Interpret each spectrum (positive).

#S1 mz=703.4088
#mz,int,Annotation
703.4103,614,
701.4374,124,
701.4039,98,
685.3976,125,C36H52F3N8S+ loss of H2O
672.3817,131,
671.3861,999,C35H50F3N8S+ loss of CH4O
670.3770,116,C35H49F3N8S+•
665.2576,91,
645.3739,77,
643.5867,79,
641.7621,91,
600.2908,72,
587.9330,72,
539.0212,82,
535.8810,70,
495.2749,140,
483.2247,165,
477.8323,72,
434.1913,64,
403.2020,73,
388.2090,79,
386.1414,82,
359.1590,70,
355.0856,73,
343.7865,81,
327.0700,129,
267.9836,70,
261.1693,82,C14H26FOS+
240.8347,84,
223.0722,86,
209.0622,95,
147.9780,63,C3F2N3S+
140.0448,79,
116.0849,72,
81.0391,66,
80.9153,81,
-> Formula C36H53F3N8OS ([M+H]+), rings plus double bonds: 13. No structure assigned. Elutes at 9.2 min.

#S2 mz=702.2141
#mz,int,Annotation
519.1392,83,
462.8694,67,
446.1168,229,
445.1131,456,
431.0838,116,
429.0797,295,
400.1517,64,
374.0775,100,
373.0926,203,
372.0906,417,
371.0939,999,
359.0116,126,
357.0644,70,
356.0658,176,
355.0603,755,
342.0083,112,
341.0078,145,
300.0550,192,
299.0474,57,
297.0703,250,
286.0086,65,
285.0002,151,
283.0379,110,
281.0434,310,
267.9854,107,
266.9881,101,
260.8058,59,
225.0409,141,C7H10FO7+
224.0453,106,
223.0496,210,C13H7N2O2+
208.0166,59,
207.0133,97,C6H7O8+
149.0222,182,
147.0411,93,C7H6F3+
140.0428,57,C3H5F3N3+
119.0593,85,
-> C30H35F3N3O13+ fits the precursor and fragments; [M+H]+ of C30H34F3N3O13. Structure not assigned. Elutes at 8.4 min.

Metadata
MS platform: maXis
Run type: blank
Project: 20200205 FecalKit LCMS Evaluation
